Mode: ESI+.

{"spectrumId": "S1", "pepmass": 319.1532, "z": "1+", "data": [[175.0745, 999, "C11H11O2+ loss of C7H12O3"], [231.1378, 399, "C15H19O2+ loss of C3H4O3"], [231.0633, 230], [241.1209, 201], [161.0601, 168, "C10H9O2+ loss of C8H14O3"], [217.0863, 158, "C13H13O3+ loss of C5H10O2"], [149.0599, 117, "C9H9O2+ loss of C9H14O3"], [67.0541, 104, "C5H7+"], [223.1112, 97, "C16H15O+ loss of C2H8O4"], [203.0680, 95], [199.0726, 86], [259.1339, 86, "C16H19O3+ loss of C2H4O2"], [201.0931, 83], [185.1302, 83], [226.0979, 81], [123.0792, 79], [167.0861, 76, "C13H11+ loss of C5H12O5"], [129.0697, 76, "C10H9+ loss of C8H14O5"], [121.1003, 76, "C9H13+ loss of C9H10O5"], [82.0734, 75], [157.0660, 74], [269.1162, 73, "C17H17O3+ loss of CH6O2"]]}
ID: Ion formula C18H23O5+; adduct and structure open. RT 7.2 min.

{"spectrumId": "S2", "pepmass": 315.1942, "z": "1+", "data": [[69.0704, 999, "C5H9+"], [165.0900, 956], [67.0549, 802, "C5H7+"], [107.0492, 666, "C7H7O+"], [95.0852, 630, "C7H11+"], [81.0702, 623, "C6H9+"], [199.1106, 603], [151.0756, 601, "C9H11O2+ loss of C11H16O"], [187.1122, 573, "C13H15O+ loss of C7H12O2"], [157.0995, 563], [55.0547, 559, "C4H7+"], [107.0853, 511, "C8H11+"], [177.0919, 508, "C11H13O2+ loss of C9H14O"], [209.1342, 496], [69.0336, 489, "C4H5O+"], [185.1323, 478, "C14H17+ loss of C6H10O3"], [199.1473, 472, "C15H19+ loss of C5H8O3"], [123.1168, 454, "C9H15+ loss of C11H12O3"], [171.1171, 429, "C13H15+ loss of C7H12O3"], [119.0854, 425, "C9H11+ loss of C11H16O3"], [91.0536, 409, "C7H7+"], [195.1157, 405]]}
ID: Ion formula C20H27O3+; adduct and structure open. RT 7.0 min.

{"spectrumId": "S3", "pepmass": 329.1735, "z": "1+", "data": [[133.1008, 999, "C10H13+ loss of C10H12O4"], [105.0692, 669, "C8H9+"], [135.1170, 631, "C10H15+ loss of C10H10O4"], [93.0697, 546, "C7H9+"], [121.1011, 354, "C9H13+"], [161.0600, 308, "C10H9O2+ loss of C10H16O2"], [143.0857, 293, "C11H11+ loss of C9H14O4"], [329.1743, 284, "precursor"], [159.1174, 278, "C12H15+ loss of C8H10O4"], [171.1145, 272], [107.0858, 264, "C8H11+"], [57.0342, 250, "C3H5O+"], [173.0956, 235, "C12H13O+ loss of C8H12O3"], [147.1168, 231, "C11H15+ loss of C9H10O4"], [165.0558, 225], [243.1365, 220], [167.0844, 203], [161.0942, 198], [55.0542, 197, "C4H7+"], [201.0892, 187], [227.1407, 175], [197.1335, 172, "C15H17+ loss of C5H8O4"]]}
ID: Ion formula C20H25O4+; adduct and structure open. RT 7.2 min.

{"spectrumId": "S4", "pepmass": 329.1735, "z": "1+", "data": [[133.1012, 999, "C10H13+ loss of C10H12O4"], [105.0696, 871, "C8H9+"], [107.0863, 666, "C8H11+"], [135.1163, 658, "C10H15+ loss of C10H10O4"], [137.0231, 418, "C7H5O3+ loss of C13H20O"], [93.0697, 406, "C7H9+"], [161.0600, 368, "C10H9O2+ loss of C10H16O2"], [329.1718, 355, "precursor"], [217.1229, 310, "C14H17O2+ loss of C6H8O2"], [81.0703, 282, "C6H9+"], [227.1089, 221], [155.0849, 207, "C12H11+ loss of C8H14O4"], [201.0938, 199], [189.0926, 194], [123.1150, 190], [199.1105, 187], [160.0872, 178], [85.0650, 176, "C5H9O+"], [211.1082, 171], [189.0538, 164, "C11H9O3+ loss of C9H16O"], [77.0395, 163, "C6H5+"], [153.0553, 161, "C8H9O3+ loss of C12H16O"]]}
ID: Ion formula C20H25O4+; adduct and structure open. RT 7.2 min.

{"spectrumId": "S5", "pepmass": 315.1942, "z": "1+", "data": [[79.0544, 999, "C6H7+"], [69.0699, 943, "C5H9+"], [165.0903, 863, "C10H13O2+ loss of C10H14O"], [151.0749, 796, "C9H11O2+ loss of C11H16O"], [213.1284, 761, "C15H17O+ loss of C5H10O2"], [81.0702, 759, "C6H9+"], [93.0700, 698, "C7H9+"], [107.0495, 587, "C7H7O+"], [157.1003, 586, "C12H13+ loss of C8H14O3"], [107.0849, 571, "C8H11+"], [95.0851, 569, "C7H11+"], [143.0855, 555, "C11H11+ loss of C9H16O3"], [123.1163, 520, "C9H15+ loss of C11H12O3"], [55.0548, 518, "C4H7+"], [105.0693, 503, "C8H9+"], [119.0862, 498, "C9H11+ loss of C11H16O3"], [185.1327, 496, "C14H17+ loss of C6H10O3"], [187.1118, 493, "C13H15O+ loss of C7H12O2"], [67.0544, 491, "C5H7+"], [185.0963, 470, "C13H13O+ loss of C7H14O2"], [177.0913, 458, "C11H13O2+ loss of C9H14O"], [159.1167, 444, "C12H15+ loss of C8H12O3"]]}
ID: Ion formula C20H27O3+; adduct and structure open. RT 7.0 min.

{"spectrumId": "S6", "pepmass": 297.1836, "z": "1+", "data": [[55.0543, 999, "C4H7+"], [107.0867, 562], [128.0621, 486, "C10H8+•"], [93.0695, 419, "C7H9+"], [127.0524, 400], [201.0909, 320, "C13H13O2+ loss of C7H12"], [211.1462, 302], [143.0857, 273, "C11H11+ loss of C9H14O2"], [203.0678, 260], [91.0531, 237], [191.0845, 232], [81.0708, 228, "C6H9+"], [196.1232, 225], [197.0968, 212, "C14H13O+ loss of C6H12O"], [117.0693, 212, "C9H9+ loss of C11H16O2"], [131.0856, 212, "C10H11+ loss of C10H14O2"], [107.0484, 206, "C7H7O+ loss of C13H18O"], [183.1159, 205, "C14H15+ loss of C6H10O2"], [147.1170, 174, "C11H15+ loss of C9H10O2"], [191.1077, 163, "C12H15O2+ loss of C8H10"], [69.0328, 157, "C4H5O+"], [239.1421, 149, "C17H19O+ loss of C3H6O"]]}
ID: Ion formula C20H25O2+; adduct and structure open. RT 7.1 min.

{"spectrumId": "S7", "pepmass": 329.1735, "z": "1+", "data": [[105.0693, 999, "C8H9+"], [55.0549, 777, "C4H7+"], [93.0698, 660, "C7H9+"], [121.1021, 637, "C9H13+"], [103.0520, 613], [133.1019, 539, "C10H13+ loss of C10H12O4"], [79.0537, 425, "C6H7+"], [115.0530, 411], [107.0862, 392, "C8H11+"], [69.0326, 387, "C4H5O+"], [183.0781, 364], [241.1214, 360, "C16H17O2+ loss of C4H8O2"], [173.0953, 355, "C12H13O+ loss of C8H12O3"], [83.0127, 348, "C4H3O2+"], [160.0848, 347], [77.0386, 337, "C6H5+"], [191.0860, 326], [147.1174, 315, "C11H15+ loss of C9H10O4"], [69.0690, 305, "C5H9+"], [311.1671, 279], [189.1263, 249], [159.1175, 243, "C12H15+ loss of C8H10O4"]]}
ID: Ion formula C20H25O4+; adduct and structure open. RT 7.1 min.

{"spectrumId": "S8", "pepmass": 329.1735, "z": "1+", "data": [[105.0703, 999, "C8H9+"], [121.0998, 780], [133.1019, 771, "C10H13+ loss of C10H12O4"], [57.0345, 769, "C3H5O+"], [201.0904, 632, "C13H13O2+ loss of C7H12O2"], [81.0706, 567, "C6H9+"], [211.1121, 543, "C15H15O+ loss of C5H10O3"], [100.9657, 457], [207.0638, 410], [185.1308, 388], [135.1176, 360, "C10H15+ loss of C10H10O4"], [199.1113, 359, "C14H15O+ loss of C6H10O3"], [95.0850, 359, "C7H11+"], [133.0636, 344], [267.1021, 342, "C17H15O3+ loss of C3H10O"], [155.0863, 330, "C12H11+ loss of C8H14O4"], [236.1177, 304], [93.0691, 303, "C7H9+"], [133.0263, 283], [157.1020, 278, "C12H13+ loss of C8H12O4"], [128.0636, 272], [163.0339, 270]]}
ID: Ion formula C20H25O4+; adduct and structure open. RT 7.0 min.
Chance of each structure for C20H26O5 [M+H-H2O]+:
- Macrocalin A, C=C1C(=O)C23CC1CCC2C12COC(O)C1C(C)(C)CCC2OC3=O, p=0.13
- none of these, p=0.87

{"spectrumId": "S9", "pepmass": 363.1788, "z": "1+", "data": [[83.0129, 999, "C4H3O2+"], [123.1162, 893, "C9H15+"], [93.0700, 771, "C7H9+"], [105.0708, 707, "C8H9+"], [81.0693, 639, "C6H9+"], [141.0685, 599], [147.0823, 564], [91.0546, 518, "C7H7+"], [83.0478, 466], [67.0558, 459], [83.0871, 438], [95.0848, 419, "C7H11+"], [283.1690, 389, "C19H23O2+ loss of CH4O4"], [133.1001, 350], [143.0851, 341, "C11H11+"], [121.1004, 332, "C9H13+"], [159.0814, 331, "C11H11O+"], [171.0787, 317], [145.0647, 314, "C10H9O+"], [67.0178, 301, "C4H3O+"], [111.0819, 301], [181.1004, 300, "C14H13+ loss of C6H14O6"]]}
ID: Ion formula C20H27O6+; adduct and structure open. RT 7.2 min.

{"spectrumId": "S10", "pepmass": 347.1836, "z": "1+", "data": [[213.1276, 999, "C15H17O+ loss of C5H10O4"], [95.0850, 945, "C7H11+"], [135.1160, 914, "C10H15+"], [69.0700, 902, "C5H9+"], [133.1013, 756, "C10H13+"], [69.0339, 686, "C4H5O+"], [143.0835, 645], [81.0697, 643, "C6H9+"], [129.0704, 631, "C10H9+"], [179.0646, 607], [243.1025, 605, "C15H15O3+ loss of C5H12O2"], [83.0123, 598, "C4H3O2+"], [121.0994, 585], [239.1053, 559], [179.0819, 540], [213.0948, 538], [107.0854, 536, "C8H11+"], [83.0496, 535, "C5H7O+"], [209.0907, 530], [142.0777, 515, "C11H10+•"], [265.1245, 450], [167.0332, 447, "C8H7O4+ loss of C12H20O"]]}
ID: Ion formula C20H27O5+; adduct and structure open. RT 7.3 min.

{"spectrumId": "S11", "pepmass": 319.1532, "z": "1+", "data": [[175.0752, 999, "C11H11O2+ loss of C7H12O3"], [231.1391, 298, "C15H19O2+ loss of C3H4O3"], [161.0599, 181, "C10H9O2+ loss of C8H14O3"], [217.0842, 166], [231.0648, 159, "C13H11O4+ loss of C5H12O"], [173.0584, 128], [199.0729, 116], [241.1223, 116, "C16H17O2+ loss of C2H6O3"], [149.0595, 115, "C9H9O2+ loss of C9H14O3"], [69.0700, 93, "C5H9+"], [201.0898, 85], [125.0590, 84, "C7H9O2+ loss of C11H14O3"], [207.0644, 72, "C11H11O4+ loss of C7H12O"], [259.1324, 72, "C16H19O3+ loss of C2H4O2"], [189.0923, 72], [195.1159, 70], [157.0635, 70], [123.0436, 67, "C7H7O2+ loss of C11H16O3"], [224.0812, 66], [223.1095, 65], [269.1161, 62, "C17H17O3+ loss of CH6O2"], [153.0696, 62, "C12H9+ loss of C6H14O5"]]}
ID: Ion formula C18H23O5+; adduct and structure open. RT 7.2 min.

{"spectrumId": "S12", "pepmass": 315.1942, "z": "1+", "data": [[255.1747, 999, "C18H23O+ loss of C2H4O2"], [69.0706, 905, "C5H9+"], [173.0957, 651, "C12H13O+ loss of C8H14O2"], [123.1158, 646], [225.0893, 612], [93.0699, 564, "C7H9+"], [95.0847, 505, "C7H11+"], [227.1445, 467], [157.1012, 462, "C12H13+ loss of C8H14O3"], [109.0997, 428], [173.1250, 389], [184.1243, 378, "C14H16+•"], [251.1795, 366, "C19H23+ loss of CH2O2 + H2O"], [185.0944, 333], [169.1005, 323, "C13H13+ loss of C7H14O3"], [91.0534, 311, "C7H7+"], [183.1152, 303], [109.0641, 302, "C7H9O+"], [271.1365, 261], [221.0956, 246], [121.0649, 236, "C8H9O+ loss of C12H18O2"], [175.0740, 234]]}
ID: Ion formula C20H27O3+; adduct and structure open. RT 7.1 min.

{"spectrumId": "S13", "pepmass": 347.1836, "z": "1+", "data": [[241.1221, 999, "C16H17O2+ loss of C4H10O3"], [213.1274, 958, "C15H17O+ loss of C5H10O4"], [69.0330, 864, "C4H5O+"], [241.1559, 862], [57.0335, 840, "C3H5O+"], [143.0857, 740, "C11H11+"], [185.0957, 737, "C13H13O+ loss of C7H14O4"], [189.0882, 681], [255.1734, 650, "C18H23O+ loss of C2H4O4"], [168.0949, 586], [209.0949, 584], [203.0695, 487, "C12H11O3+ loss of C8H16O2"], [231.1720, 487], [137.0598, 486, "C8H9O2+"], [217.1208, 468], [123.0798, 450, "C8H11O+"], [199.1484, 443, "C15H19+ loss of C5H8O5"], [83.0472, 439], [83.0858, 430, "C6H11+"], [95.0497, 422, "C6H7O+"], [172.1221, 409], [208.1230, 404]]}
ID: Ion formula C20H27O5+; adduct and structure open. RT 7.1 min.

{"spectrumId": "S14", "pepmass": 363.1788, "z": "1+", "data": [[199.1110, 999, "C14H15O+ loss of C6H12O5"], [81.0706, 986, "C6H9+"], [119.0851, 890, "C9H11+"], [161.0590, 778, "C10H9O2+"], [205.0865, 731, "C12H13O3+ loss of C8H14O3"], [253.1207, 634], [123.1161, 630, "C9H15+"], [149.0952, 618, "C10H13O+"], [105.0707, 606, "C8H9+"], [135.0438, 572, "C8H7O2+"], [143.0859, 566, "C11H11+"], [123.0443, 564, "C7H7O2+"], [95.0846, 542, "C7H11+"], [177.0910, 537, "C11H13O2+ loss of C9H14O4"], [121.1002, 517, "C9H13+"], [237.1244, 507], [83.0125, 507, "C4H3O2+"], [93.0687, 499], [135.0801, 490, "C9H11O+"], [195.0794, 474], [91.0545, 465, "C7H7+"], [175.0733, 458]]}
ID: Ion formula C20H27O6+; adduct and structure open. RT 7.2 min.
Chance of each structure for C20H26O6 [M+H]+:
- Enmein, C=C1C(=O)C23CC1CCC2C12COC(O)C1C(C)(C)C(O)CC2OC3=O, p=0.21
- none of these, p=0.79

{"spectrumId": "S15", "pepmass": 347.1836, "z": "1+", "data": [[203.0703, 999, "C12H11O3+ loss of C8H16O2"], [107.0849, 863, "C8H11+"], [105.0696, 676, "C8H9+"], [227.1075, 642, "C15H15O2+ loss of C5H12O3"], [121.1006, 614, "C9H13+"], [93.0704, 599, "C7H9+"], [157.1019, 564, "C12H13+ loss of C8H14O5"], [119.0859, 561, "C9H11+"], [142.0794, 560], [167.0333, 544, "C8H7O4+ loss of C12H20O"], [118.0398, 486], [213.0910, 473, "C14H13O2+ loss of C6H14O3"], [81.0689, 419, "C6H9+"], [143.0835, 416], [125.0601, 408, "C7H9O2+"], [241.1565, 403], [227.1396, 397], [231.1378, 350, "C15H19O2+ loss of C5H8O3"], [191.0829, 350], [202.0963, 345], [67.0543, 294, "C5H7+"], [167.0693, 293]]}
ID: Ion formula C20H27O5+; adduct and structure open. RT 7.3 min.

{"spectrumId": "S16", "pepmass": 329.1735, "z": "1+", "data": [[161.0589, 999, "C10H9O2+ loss of C10H16O2"], [105.0698, 950, "C8H9+"], [83.0493, 765, "C5H7O+"], [201.0920, 621, "C13H13O2+ loss of C7H12O2"], [223.1104, 505], [133.1000, 499], [107.0850, 492, "C8H11+"], [253.1204, 433], [175.1118, 410, "C12H15O+ loss of C8H10O3"], [95.0848, 409, "C7H11+"], [95.0478, 407], [228.1127, 395], [135.1163, 389, "C10H15+ loss of C10H10O4"], [189.0894, 381], [55.0552, 357, "C4H7+"], [149.0596, 336, "C9H9O2+ loss of C11H16O2"], [199.1107, 332], [131.0452, 321], [209.1307, 314], [93.0695, 300, "C7H9+"], [161.0935, 272], [167.0848, 272, "C13H11+ loss of C7H14O4"]]}
ID: Ion formula C20H25O4+; adduct and structure open. RT 7.2 min.
Chance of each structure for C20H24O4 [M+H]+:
- Bharangin, CC(C)C1=CC2=CC=C3C(C)(C)CC(=O)OC3(C)CC2=C(O)C1=O, p=0.18
- none of these, p=0.82

{"spectrumId": "S17", "pepmass": 329.1735, "z": "1+", "data": [[135.1174, 999, "C10H15+ loss of C10H10O4"], [137.0224, 684, "C7H5O3+ loss of C13H20O"], [161.0594, 441, "C10H9O2+ loss of C10H16O2"], [107.0859, 385, "C8H11+"], [133.1008, 361, "C10H13+ loss of C10H12O4"], [105.0697, 299, "C8H9+"], [241.1224, 289, "C16H17O2+ loss of C4H8O2"], [329.1764, 285, "precursor"], [201.0893, 283], [55.0539, 267, "C4H7+"], [131.0855, 253, "C10H11+ loss of C10H14O4"], [57.0346, 237], [187.0748, 230, "C12H11O2+ loss of C8H14O2"], [119.0863, 216, "C9H11+"], [251.1436, 210, "C18H19O+ loss of C2H6O3"], [203.1078, 203], [173.0562, 202], [83.0478, 180], [143.0852, 180, "C11H11+ loss of C9H14O4"], [182.1032, 177], [159.1169, 167, "C12H15+ loss of C8H10O4"], [175.1105, 165]]}
ID: Ion formula C20H25O4+; adduct and structure open. RT 7.2 min.

{"spectrumId": "S18", "pepmass": 329.1735, "z": "1+", "data": [[105.0703, 999, "C8H9+"], [161.0591, 580, "C10H9O2+ loss of C10H16O2"], [93.0704, 519, "C7H9+"], [135.1162, 361, "C10H15+ loss of C10H10O4"], [81.0687, 335], [329.1736, 286, "precursor"], [121.1006, 281, "C9H13+"], [107.0852, 273, "C8H11+"], [203.1053, 270], [189.0920, 270, "C12H13O2+ loss of C8H12O2"], [119.0855, 256, "C9H11+"], [67.0540, 239, "C5H7+"], [95.0502, 233, "C6H7O+"], [173.0959, 231, "C12H13O+ loss of C8H12O3"], [57.0696, 217, "C4H9+"], [223.1483, 195, "C17H19+ loss of C3H6O4"], [210.1018, 194], [77.0370, 168], [225.1254, 160], [311.1246, 159], [185.0931, 157], [135.0808, 155, "C9H11O+ loss of C11H14O3"]]}
ID: Ion formula C20H25O4+; adduct and structure open. RT 7.2 min.

{"spectrumId": "S19", "pepmass": 363.1788, "z": "1+", "data": [[83.0134, 999, "C4H3O2+"], [123.1166, 718, "C9H15+"], [143.0871, 585], [159.0803, 544, "C11H11O+"], [81.0705, 493, "C6H9+"], [105.0703, 443, "C8H9+"], [161.0598, 432, "C10H9O2+"], [107.0852, 414, "C8H11+"], [121.0635, 351], [189.0928, 320], [158.0735, 309, "C11H10O+•"], [85.0288, 293, "C4H5O2+"], [91.0548, 288, "C7H7+"], [133.1011, 277, "C10H13+"], [55.0540, 272, "C4H7+"], [69.0703, 250, "C5H9+"], [97.0662, 239], [227.1413, 238], [159.1141, 238], [154.0776, 233, "C12H10+•"], [145.0655, 226, "C10H9O+"], [215.0686, 214]]}
ID: Ion C20H27O6+, likely [M+H]+ of C20H26O6; structure open. RT 7.3 min.

{"spectrumId": "S20", "pepmass": 315.1942, "z": "1+", "data": [[93.0704, 999, "C7H9+"], [69.0704, 928, "C5H9+"], [199.1114, 919, "C14H15O+ loss of C6H12O2"], [95.0849, 869, "C7H11+"], [179.0837, 638], [157.1013, 630, "C12H13+ loss of C8H14O3"], [109.1007, 555, "C8H13+"], [107.0840, 539], [69.0324, 533], [173.0943, 505], [59.0486, 485, "C3H7O+"], [209.1346, 466], [155.0871, 427], [131.0833, 358], [183.1157, 346], [189.0897, 339], [115.0536, 329, "C9H7+"], [57.0326, 328, "C3H5O+"], [142.0778, 328, "C11H10+•"], [171.1181, 325], [143.0836, 323], [205.0846, 320]]}
ID: Ion formula C20H27O3+; adduct and structure open. RT 7.2 min.
Chance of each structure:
- 4-Oxoretinoic acid, CC(C=CC1=C(C)C(=O)CCC1(C)C)=CC=CC(C)=CC(=O)O as [M+H]+, p=0.24
- dihydroxyretinoate, CC(C=CC1=C(C)C(O)CCC1(C)CO)=CC=CC(C)=CC(=O)O as [M+H-H2O]+, p=0.04
- none of these, p=0.72

{"spectrumId": "S21", "pepmass": 347.1836, "z": "1+", "data": [[93.0704, 999, "C7H9+"], [203.0708, 895, "C12H11O3+ loss of C8H16O2"], [209.0941, 600], [95.0494, 525, "C6H7O+"], [135.0806, 459, "C9H11O+"], [185.1306, 400], [197.1322, 400, "C15H17+ loss of C5H10O5"], [269.1192, 398], [189.0923, 391], [217.1234, 367, "C14H17O2+ loss of C6H10O3"], [99.0423, 358], [173.0961, 335, "C12H13O+ loss of C8H14O4"], [107.0855, 332, "C8H11+"], [171.1152, 322], [159.1156, 311], [133.1008, 310, "C10H13+"], [83.0119, 286, "C4H3O2+"], [80.0228, 271], [241.1204, 261], [71.0492, 254, "C4H7O+"], [239.1425, 236, "C17H19O+ loss of C3H8O4"], [255.0992, 235]]}
ID: Ion formula C20H27O5+; adduct and structure open. RT 7.1 min.

{"spectrumId": "S22", "pepmass": 315.1942, "z": "1+", "data": [[69.0704, 999, "C5H9+"], [157.1020, 528, "C12H13+ loss of C8H14O3"], [123.1164, 528, "C9H15+ loss of C11H12O3"], [165.0912, 400, "C10H13O2+ loss of C10H14O"], [81.0701, 397, "C6H9+"], [107.0854, 381, "C8H11+"], [151.0754, 360, "C9H11O2+ loss of C11H16O"], [173.0956, 299, "C12H13O+ loss of C8H14O2"], [201.1274, 291, "C14H17O+ loss of C6H10O2"], [213.1282, 287, "C15H17O+ loss of C5H10O2"], [79.0542, 277, "C6H7+"], [183.1174, 264, "C14H15+ loss of C6H12O3"], [95.0856, 261, "C7H11+"], [159.1169, 260, "C12H15+ loss of C8H12O3"], [55.0544, 255, "C4H7+"], [145.1020, 246, "C11H13+ loss of C9H14O3"], [105.0695, 244, "C8H9+"], [69.0333, 237, "C4H5O+"], [119.0860, 235, "C9H11+ loss of C11H16O3"], [177.0901, 234, "C11H13O2+ loss of C9H14O"], [213.1633, 230, "C16H21+ loss of C4H6O3"], [147.1167, 225, "C11H15+ loss of C9H12O3"]]}
ID: Ion formula C20H27O3+; adduct and structure open. RT 7.0 min.

{"spectrumId": "S23", "pepmass": 315.1942, "z": "1+", "data": [[69.0700, 999, "C5H9+"], [105.0695, 724, "C8H9+"], [157.1012, 682, "C12H13+ loss of C8H14O3"], [145.1006, 545, "C11H13+ loss of C9H14O3"], [159.0789, 538], [139.0758, 444, "C8H11O2+ loss of C12H16O"], [173.0910, 421], [161.0938, 403], [182.1062, 403], [183.1161, 393, "C14H15+ loss of C6H12O3"], [213.1284, 384, "C15H17O+ loss of C5H10O2"], [147.1165, 358, "C11H15+ loss of C9H12O3"], [213.1584, 358], [123.1173, 344, "C9H15+ loss of C11H12O3"], [169.1003, 339, "C13H13+ loss of C7H14O3"], [69.0327, 334, "C4H5O+"], [105.0305, 315], [225.1249, 308], [123.0800, 293, "C8H11O+ loss of C12H16O2"], [163.1449, 277], [211.1112, 273, "C15H15O+ loss of C5H12O2"], [177.0896, 263]]}
ID: Ion formula C20H27O3+; adduct and structure open. RT 7.1 min.

{"spectrumId": "S24", "pepmass": 297.1836, "z": "1+", "data": [[91.0542, 999, "C7H7+"], [67.0536, 957, "C5H7+"], [95.0856, 884, "C7H11+"], [171.1169, 822, "C13H15+ loss of C7H10O2"], [119.0858, 724, "C9H11+ loss of C11H14O2"], [77.0384, 709, "C6H5+"], [83.0484, 706, "C5H7O+"], [81.0693, 668, "C6H9+"], [169.1044, 657], [55.0169, 603, "C3H3O+"], [224.1208, 590], [121.1003, 556, "C9H13+ loss of C11H12O2"], [79.0534, 513, "C6H7+"], [251.1803, 496, "C19H23+ loss of CH2O2"], [156.0938, 489, "C12H12+•"], [93.0681, 461], [129.0686, 460], [253.1591, 457, "C18H21O+ loss of C2H4O"], [55.0543, 453, "C4H7+"], [105.0702, 452, "C8H9+ loss of C12H16O2"], [221.1329, 444, "C17H17+ loss of C3H8O2"], [255.1755, 433, "C18H23O+ loss of C2H2O"]]}
ID: Ion formula C20H25O2+; adduct and structure open. RT 7.0 min.
Chance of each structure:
- Exemestane, C=C1CC2C(CCC3(C)C(=O)CCC23)C2(C)C=CC(=O)C=C12 as [M+H]+, p=0.30
- 4-Oxoretinoic acid, CC(C=CC1=C(C)C(=O)CCC1(C)C)=CC=CC(C)=CC(=O)O as [M+H-H2O]+, p=0.09
- C=CC1=C(C)C(=O)C=C2C1(O)CCC1C(C)(C)C(=O)CCC21C as [M+H-H2O]+, p=0.03
- none of these, p=0.58

{"spectrumId": "S25", "pepmass": 315.1942, "z": "1+", "data": [[137.0589, 999, "C8H9O2+ loss of C12H18O"], [107.0853, 847, "C8H11+"], [81.0692, 844, "C6H9+"], [167.0869, 769], [79.0534, 663, "C6H7+"], [143.0851, 636, "C11H11+ loss of C9H16O3"], [171.1159, 619], [115.0544, 605, "C9H7+"], [55.0549, 598, "C4H7+"], [212.1179, 565], [251.1808, 529], [199.1109, 526, "C14H15O+ loss of C6H12O2"], [69.0330, 502, "C4H5O+"], [173.0970, 480, "C12H13O+ loss of C8H14O2"], [120.0937, 444, "C9H12+•"], [93.0692, 436, "C7H9+"], [168.0699, 413], [215.1073, 405, "C14H15O2+ loss of C6H12O"], [67.0550, 400, "C5H7+"], [173.1311, 386], [131.0869, 386], [170.1124, 374]]}
ID: Ion formula C20H27O3+; adduct and structure open. RT 7.3 min.

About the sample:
Organism or sample type: Sandwithia guyanensis
Acquired on: 6520 Quadrupole Time-of-Flight LC/MS
Preparation in this study: Bark extract fractionated chromatographically; fractions analysed by LC-MS/MS in positive mode on an Agilent 6520 QTOF.
Fraction: F9
Material: bark
Study: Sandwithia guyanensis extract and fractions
Tags: Sandwithia, Euphorbiaceae
